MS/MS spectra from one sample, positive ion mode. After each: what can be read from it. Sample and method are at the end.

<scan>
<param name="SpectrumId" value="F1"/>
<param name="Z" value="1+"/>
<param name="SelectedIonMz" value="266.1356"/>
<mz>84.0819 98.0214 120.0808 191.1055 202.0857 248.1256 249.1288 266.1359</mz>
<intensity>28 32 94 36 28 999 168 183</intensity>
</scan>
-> Ion C12H21NNaO4+, likely [M+Na]+ of C12H21NO4; structure open. Likely class: Carboxylic acids and derivatives. Confidence 0.96. Retention 2.3 min.
Peak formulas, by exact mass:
- m/z 266.1359 C12H21NNaO4+ (precursor)
- m/z 248.1256 C12H19NNaO3+ (H2O lost)
- m/z 120.0808 C8H10N+ (C4H11NaO4 lost)

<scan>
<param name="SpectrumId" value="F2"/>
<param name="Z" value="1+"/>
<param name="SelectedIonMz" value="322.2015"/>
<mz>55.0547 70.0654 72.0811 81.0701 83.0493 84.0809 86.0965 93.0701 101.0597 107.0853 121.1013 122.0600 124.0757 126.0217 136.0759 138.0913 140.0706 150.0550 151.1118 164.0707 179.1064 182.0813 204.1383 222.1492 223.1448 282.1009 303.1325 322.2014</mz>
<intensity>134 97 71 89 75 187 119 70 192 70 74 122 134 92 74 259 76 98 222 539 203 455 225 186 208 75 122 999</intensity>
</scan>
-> Best ion formula, uncertain: C18H28NO4+. Confidence 0.79. Retention 2.3 min.
Peak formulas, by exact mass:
- m/z 322.2014 C18H28NO4+ (precursor)
- m/z 222.1492 C13H20NO2+ (C5H8O2 lost)
- m/z 204.1383 C13H18NO+ (C5H10O3 lost)
- m/z 182.0813 C9H12NO3+ (C9H16O lost)
- m/z 179.1064 C11H15O2+ (C7H13NO2 lost)
- m/z 164.0707 C9H10NO2+ (C9H18O2 lost)
- m/z 151.1118 C10H15O+ (C8H13NO3 lost)
- m/z 150.0550 C8H8NO2+ (C10H20O2 lost)
- m/z 140.0706 C7H10NO2+ (C11H18O2 lost)
- m/z 138.0913 C8H12NO+ (C10H16O3 lost)
- m/z 136.0759 C8H10NO+ (C10H18O3 lost)
- m/z 124.0757 C7H10NO+ (C11H18O3 lost)
- m/z 122.0600 C7H8NO+
- m/z 107.0853 C8H11+
- m/z 101.0597 C5H9O2+
- m/z 93.0701 C7H9+
- m/z 86.0965 C5H12N+
- m/z 84.0809 C5H10N+
- m/z 83.0493 C5H7O+
- m/z 81.0701 C6H9+
- m/z 72.0811 C4H10N+
- m/z 70.0654 C4H8N+
- m/z 55.0547 C4H7+

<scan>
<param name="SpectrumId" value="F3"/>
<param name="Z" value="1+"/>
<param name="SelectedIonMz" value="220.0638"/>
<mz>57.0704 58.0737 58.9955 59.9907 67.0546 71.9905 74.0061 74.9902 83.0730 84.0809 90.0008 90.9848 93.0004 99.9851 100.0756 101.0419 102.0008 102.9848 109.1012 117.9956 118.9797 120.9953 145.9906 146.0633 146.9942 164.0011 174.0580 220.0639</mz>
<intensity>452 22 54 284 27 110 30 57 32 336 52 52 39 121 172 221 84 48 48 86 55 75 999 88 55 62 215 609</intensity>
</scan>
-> Ion C8H14NO4S+, likely [M+H]+ of C8H13NO4S; structure open. Confidence 0.98. Retention 2.4 min.
Peak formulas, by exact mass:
- m/z 220.0639 C8H14NO4S+ (precursor)
- m/z 174.0580 C7H12NO2S+ (CH2O2 lost)
- m/z 164.0011 C4H6NO4S+ (C4H8 lost)
- m/z 146.0633 C6H12NOS+ (C2H2O3 lost)
- m/z 145.9906 C4H4NO3S+ (C4H10O lost)
- m/z 120.9953 C3H5O3S+ (C5H9NO lost)
- m/z 118.9797 C3H3O3S+ (C5H11NO lost)
- m/z 117.9956 C3H4NO2S+ (C5H10O2 lost)
- m/z 109.1012 C8H13+ (HNO4S lost)
- m/z 102.9848 C3H3O2S+ (C5H11NO2 lost)
- m/z 102.0008 C3H4NOS+ (C5H10O3 lost)
- m/z 101.0419 C5H9S+ (C3H5NO4 lost)
- m/z 100.0756 C5H10NO+ (C3H4O3S lost)
- m/z 99.9851 C3H2NOS+ (C5H12O3 lost)
- m/z 90.9848 C2H3O2S+ (C6H11NO2 lost)
- m/z 90.0008 C2H4NOS+ (C6H10O3 lost)
- m/z 84.0809 C5H10N+ (C3H4O4S lost)
- m/z 74.9902 C2H3OS+ (C6H11NO3 lost)
- m/z 71.9905 C2H2NS+ (C6H12O4 lost)
- m/z 59.9907 CH2NS+ (C7H12O4 lost)
- m/z 58.9955 C2H3S+ (C6H11NO4 lost)
- m/z 57.0704 C4H9+ (C4H5NO4S lost)

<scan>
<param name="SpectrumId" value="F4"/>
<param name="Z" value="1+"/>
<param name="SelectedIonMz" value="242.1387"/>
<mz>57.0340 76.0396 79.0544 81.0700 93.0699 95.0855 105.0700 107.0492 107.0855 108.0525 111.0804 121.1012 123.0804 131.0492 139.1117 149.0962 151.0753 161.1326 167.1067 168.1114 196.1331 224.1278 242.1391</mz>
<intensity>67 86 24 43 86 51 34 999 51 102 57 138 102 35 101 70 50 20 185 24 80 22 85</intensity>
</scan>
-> Ion formula C12H20NO4+; adduct and structure open. Confidence 0.98. Retention 2.5 min.
Peak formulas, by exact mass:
- m/z 242.1391 C12H20NO4+ (precursor)
- m/z 196.1331 C11H18NO2+ (CH2O2 lost)
- m/z 167.1067 C10H15O2+ (C2H5NO2 lost)
- m/z 151.0753 C9H11O2+ (C3H9NO2 lost)
- m/z 149.0962 C10H13O+ (C2H7NO3 lost)
- m/z 139.1117 C9H15O+ (C3H5NO3 lost)
- m/z 123.0804 C8H11O+ (C4H9NO3 lost)
- m/z 111.0804 C7H11O+ (C5H9NO3 lost)
- m/z 107.0855 C8H11+ (C4H9NO4 lost)
- m/z 107.0492 C7H7O+ (C5H13NO3 lost)
- m/z 95.0855 C7H11+ (C5H9NO4 lost)
- m/z 93.0699 C7H9+ (C5H11NO4 lost)
- m/z 81.0700 C6H9+ (C6H11NO4 lost)
- m/z 57.0340 C3H5O+ (C9H15NO3 lost)

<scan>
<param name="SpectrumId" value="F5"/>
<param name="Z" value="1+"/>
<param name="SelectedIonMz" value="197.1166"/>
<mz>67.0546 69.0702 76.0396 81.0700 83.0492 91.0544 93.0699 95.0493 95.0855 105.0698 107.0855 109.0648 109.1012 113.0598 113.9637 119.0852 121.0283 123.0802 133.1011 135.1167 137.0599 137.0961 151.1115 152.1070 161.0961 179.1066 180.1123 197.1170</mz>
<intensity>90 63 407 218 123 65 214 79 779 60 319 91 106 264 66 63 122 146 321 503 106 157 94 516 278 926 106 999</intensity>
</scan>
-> Ion formula C11H17O3+; adduct and structure open. Confidence 0.92. Retention 2.5 min.
Peak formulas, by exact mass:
- m/z 197.1170 C11H17O3+ (precursor)
- m/z 179.1066 C11H15O2+ (H2O lost)
- m/z 161.0961 C11H13O+ (2 H2O lost)
- m/z 151.1115 C10H15O+ (CH2O2 lost)
- m/z 137.0961 C9H13O+ (C2H4O2 lost)
- m/z 137.0599 C8H9O2+ (C3H8O lost)
- m/z 135.1167 C10H15+ (CH2O3 lost)
- m/z 133.1011 C10H13+ (CH2O2 + H2O lost)
- m/z 123.0802 C8H11O+ (C3H6O2 lost)
- m/z 119.0852 C9H11+ (C2H6O3 lost)
- m/z 113.0598 C6H9O2+ (C5H8O lost)
- m/z 109.1012 C8H13+ (C3H4O3 lost)
- m/z 109.0648 C7H9O+ (C4H8O2 lost)
- m/z 107.0855 C8H11+ (C3H6O3 lost)
- m/z 105.0698 C8H9+ (C3H8O3 lost)
- m/z 95.0855 C7H11+ (C4H6O3 lost)
- m/z 95.0493 C6H7O+ (C5H10O2 lost)
- m/z 93.0699 C7H9+ (C4H8O3 lost)
- m/z 91.0544 C7H7+ (C4H10O3 lost)
- m/z 83.0492 C5H7O+ (C6H10O2 lost)
- m/z 81.0700 C6H9+ (C5H8O3 lost)
- m/z 69.0702 C5H9+ (C6H8O3 lost)
- m/z 67.0546 C5H7+ (C6H10O3 lost)
Possible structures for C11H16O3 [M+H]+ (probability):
- Loliolide, CC1(C)CC(O)CC2(C)OC(=O)C=C12: 0.18
- something else: 0.82

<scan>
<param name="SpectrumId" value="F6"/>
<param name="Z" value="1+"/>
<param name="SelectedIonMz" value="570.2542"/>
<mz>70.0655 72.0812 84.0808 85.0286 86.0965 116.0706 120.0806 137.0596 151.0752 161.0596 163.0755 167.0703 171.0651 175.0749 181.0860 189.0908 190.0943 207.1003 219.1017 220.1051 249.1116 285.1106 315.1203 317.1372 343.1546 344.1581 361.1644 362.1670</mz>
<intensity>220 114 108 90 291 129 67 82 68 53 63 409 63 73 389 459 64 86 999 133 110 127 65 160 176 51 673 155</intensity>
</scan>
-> Ion formula C27H40NO12+; adduct and structure open. Confidence 1.00. Retention 2.5 min.
Peak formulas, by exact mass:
- m/z 361.1644 C20H25O6+
- m/z 343.1546 C20H23O5+
- m/z 317.1372 C18H21O5+
- m/z 285.1106 C17H17O4+
- m/z 249.1116 C14H17O4+
- m/z 219.1017 C13H15O3+
- m/z 189.0908 C12H13O2+
- m/z 181.0860 C10H13O3+
- m/z 175.0749 C11H11O2+
- m/z 171.0651 C8H11O4+
- m/z 167.0703 C9H11O3+
- m/z 163.0755 C10H11O2+
- m/z 161.0596 C10H9O2+
- m/z 151.0752 C9H11O2+
- m/z 137.0596 C8H9O2+
- m/z 85.0286 C4H5O2+

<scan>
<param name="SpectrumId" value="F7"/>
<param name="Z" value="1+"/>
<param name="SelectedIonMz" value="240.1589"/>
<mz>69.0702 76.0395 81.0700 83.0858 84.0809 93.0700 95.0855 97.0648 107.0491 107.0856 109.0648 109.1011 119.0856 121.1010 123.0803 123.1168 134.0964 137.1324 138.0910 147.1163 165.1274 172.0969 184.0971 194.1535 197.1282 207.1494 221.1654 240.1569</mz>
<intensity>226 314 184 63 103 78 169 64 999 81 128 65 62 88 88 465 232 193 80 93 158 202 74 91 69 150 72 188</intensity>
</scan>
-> Ion C13H22NO3+, likely [M+H]+ of C13H21NO3; structure open. Likely class: Carboxylic acids and derivatives. Confidence 0.70. Retention 2.6 min.
Peak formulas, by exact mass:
- m/z 240.1569 C13H22NO3+ (precursor)
- m/z 194.1535 C12H20NO+ (CH2O2 lost)
- m/z 184.0971 C9H14NO3+ (C4H8 lost)
- m/z 172.0969 C8H14NO3+ (C5H8 lost)
- m/z 165.1274 C11H17O+ (C2H5NO2 lost)
- m/z 147.1163 C11H15+ (C2H7NO3 lost)
- m/z 138.0910 C8H12NO+ (C5H10O2 lost)
- m/z 137.1324 C10H17+ (C3H5NO3 lost)
- m/z 134.0964 C9H12N+ (C4H10O3 lost)
- m/z 123.1168 C9H15+ (C4H7NO3 lost)
- m/z 123.0803 C8H11O+ (C5H11NO2 lost)
- m/z 119.0856 C9H11+ (C4H11NO3 lost)
- m/z 109.1011 C8H13+ (C5H9NO3 lost)
- m/z 109.0648 C7H9O+ (C6H13NO2 lost)
- m/z 107.0856 C8H11+ (C5H11NO3 lost)
- m/z 107.0491 C7H7O+ (C6H15NO2 lost)
- m/z 97.0648 C6H9O+ (C7H13NO2 lost)
- m/z 95.0855 C7H11+ (C6H11NO3 lost)
- m/z 93.0700 C7H9+ (C6H13NO3 lost)
- m/z 84.0809 C5H10N+ (C8H12O3 lost)
- m/z 83.0858 C6H11+ (C7H11NO3 lost)
- m/z 81.0700 C6H9+ (C7H13NO3 lost)
- m/z 76.0395 C2H6NO2+ (C11H16O lost)
- m/z 69.0702 C5H9+ (C8H13NO3 lost)
Possible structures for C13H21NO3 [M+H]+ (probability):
- CC(C)=CCCC(C)=CCC(=O)NCC(=O)O (in silico): 0.10
- C=C(C)C(CC=C(C)C)CC(=O)NCC(=O)O (in silico): 0.04
- something else: 0.86

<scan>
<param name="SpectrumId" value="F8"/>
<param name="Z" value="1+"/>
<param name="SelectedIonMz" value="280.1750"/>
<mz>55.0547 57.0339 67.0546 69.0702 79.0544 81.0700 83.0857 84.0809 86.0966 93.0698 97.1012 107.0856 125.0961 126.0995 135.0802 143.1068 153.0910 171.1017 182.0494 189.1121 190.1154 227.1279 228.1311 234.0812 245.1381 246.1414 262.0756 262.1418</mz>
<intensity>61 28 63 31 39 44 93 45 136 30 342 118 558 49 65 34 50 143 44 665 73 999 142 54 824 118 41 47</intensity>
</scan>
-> Ion C12H26NO6+, likely [M+NH4]+ of C12H22O6; structure open. Confidence 0.99. Retention 2.6 min.
Peak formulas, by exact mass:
- m/z 245.1381 C12H21O5+ (H2O + NH3 lost)
- m/z 227.1279 C12H19O4+ (2 H2O + NH3 lost)
- m/z 189.1121 C9H17O4+ (C3H9NO2 lost)
- m/z 171.1017 C9H15O3+ (C3H11NO3 lost)
- m/z 153.0910 C9H13O2+ (C3H13NO4 lost)
- m/z 135.0802 C9H11O+ (C3H15NO5 lost)
- m/z 125.0961 C8H13O+ (C4H13NO5 lost)
- m/z 107.0856 C8H11+ (C4H15NO6 lost)
- m/z 97.1012 C7H13+ (C5H13NO6 lost)
- m/z 83.0857 C6H11+ (C6H15NO6 lost)
- m/z 81.0700 C6H9+ (C6H17NO6 lost)
- m/z 67.0546 C5H7+
- m/z 55.0547 C4H7+

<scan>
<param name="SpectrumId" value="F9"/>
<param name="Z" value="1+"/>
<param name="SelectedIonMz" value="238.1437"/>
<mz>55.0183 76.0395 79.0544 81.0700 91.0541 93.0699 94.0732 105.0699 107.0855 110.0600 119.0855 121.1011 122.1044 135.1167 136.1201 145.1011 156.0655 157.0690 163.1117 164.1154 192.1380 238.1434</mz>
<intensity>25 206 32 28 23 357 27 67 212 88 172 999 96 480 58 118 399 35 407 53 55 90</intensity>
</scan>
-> Ion formula C13H20NO3+; adduct and structure open. Likely class: Carboxylic acids and derivatives. Confidence 0.99. Retention 2.7 min.
Peak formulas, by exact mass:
- m/z 238.1434 C13H20NO3+ (precursor)
- m/z 192.1380 C12H18NO+ (CH2O2 lost)
- m/z 163.1117 C11H15O+ (C2H5NO2 lost)
- m/z 156.0655 C7H10NO3+ (C6H10 lost)
- m/z 145.1011 C11H13+ (C2H7NO3 lost)
- m/z 135.1167 C10H15+ (C3H5NO3 lost)
- m/z 119.0855 C9H11+ (C4H9NO3 lost)
- m/z 110.0600 C6H8NO+ (C7H12O2 lost)
- m/z 107.0855 C8H11+ (C5H9NO3 lost)
- m/z 105.0699 C8H9+ (C5H11NO3 lost)
- m/z 93.0699 C7H9+ (C6H11NO3 lost)
- m/z 76.0395 C2H6NO2+ (C11H14O lost)

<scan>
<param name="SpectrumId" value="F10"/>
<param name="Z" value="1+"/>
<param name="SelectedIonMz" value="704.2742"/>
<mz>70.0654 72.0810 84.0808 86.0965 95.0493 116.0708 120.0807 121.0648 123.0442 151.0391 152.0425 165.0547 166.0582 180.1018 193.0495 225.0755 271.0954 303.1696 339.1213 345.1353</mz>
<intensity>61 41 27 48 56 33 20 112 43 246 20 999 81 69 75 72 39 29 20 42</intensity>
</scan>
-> Ion formula C31H46NO17+; adduct and structure open. Confidence 0.97. Retention 2.7 min.
Peak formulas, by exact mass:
- m/z 225.0755 C11H13O5+
- m/z 193.0495 C10H9O4+
- m/z 180.1018 C10H14NO2+
- m/z 165.0547 C9H9O3+
- m/z 151.0391 C8H7O3+
- m/z 123.0442 C7H7O2+
- m/z 121.0648 C8H9O+
- m/z 95.0493 C6H7O+

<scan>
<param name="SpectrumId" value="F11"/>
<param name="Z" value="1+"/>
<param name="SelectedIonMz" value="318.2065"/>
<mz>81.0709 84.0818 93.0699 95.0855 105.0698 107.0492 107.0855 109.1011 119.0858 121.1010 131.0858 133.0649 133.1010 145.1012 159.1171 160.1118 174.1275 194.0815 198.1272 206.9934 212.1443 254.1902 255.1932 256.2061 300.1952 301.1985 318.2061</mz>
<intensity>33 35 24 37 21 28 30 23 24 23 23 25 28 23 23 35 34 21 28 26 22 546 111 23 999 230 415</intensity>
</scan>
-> Ion formula C19H28NO3+; adduct and structure open. Confidence 1.00. Retention 2.8 min.
Peak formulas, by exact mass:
- m/z 318.2061 C19H28NO3+ (precursor)
- m/z 300.1952 C19H26NO2+ (H2O lost)
- m/z 254.1902 C18H24N+ (CH2O2 + H2O lost)

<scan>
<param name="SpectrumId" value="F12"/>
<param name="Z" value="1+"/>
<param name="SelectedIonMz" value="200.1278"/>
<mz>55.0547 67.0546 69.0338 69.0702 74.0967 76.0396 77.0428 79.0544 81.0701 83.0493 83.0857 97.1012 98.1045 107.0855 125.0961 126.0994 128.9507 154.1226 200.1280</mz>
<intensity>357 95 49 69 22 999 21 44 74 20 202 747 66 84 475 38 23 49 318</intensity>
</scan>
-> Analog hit: 3-hydroxynonanoyl glycine | CCCCCCC(O)CC(=O)NCC(=O)O | [M+H-H2O]+ | delta -14.0157 | -CH2. That gives C10H18NO3+. The scaffold is a hypothesis. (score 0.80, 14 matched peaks). Retention 3.0 min.
Peak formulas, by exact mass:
- m/z 200.1280 C10H18NO3+ (precursor)
- m/z 154.1226 C9H16NO+ (CH2O2 lost)
- m/z 125.0961 C8H13O+ (C2H5NO2 lost)
- m/z 107.0855 C8H11+ (C2H7NO3 lost)
- m/z 97.1012 C7H13+ (C3H5NO3 lost)
- m/z 83.0857 C6H11+ (C4H7NO3 lost)
- m/z 83.0493 C5H7O+ (C5H11NO2 lost)
- m/z 81.0701 C6H9+ (C4H9NO3 lost)
- m/z 79.0544 C6H7+ (C4H11NO3 lost)
- m/z 76.0396 C2H6NO2+ (C8H12O lost)
- m/z 69.0702 C5H9+ (C5H9NO3 lost)
- m/z 69.0338 C4H5O+ (C6H13NO2 lost)
- m/z 67.0546 C5H7+ (C5H11NO3 lost)
- m/z 55.0547 C4H7+ (C6H11NO3 lost)

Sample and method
Species: Mus musculus
Instrument: Q Exactive
Study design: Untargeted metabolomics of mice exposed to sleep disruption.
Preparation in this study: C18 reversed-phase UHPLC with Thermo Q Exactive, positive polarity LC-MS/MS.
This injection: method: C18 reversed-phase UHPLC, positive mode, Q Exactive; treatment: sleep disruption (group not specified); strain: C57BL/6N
Study: ONR MouseStudy
MassIVE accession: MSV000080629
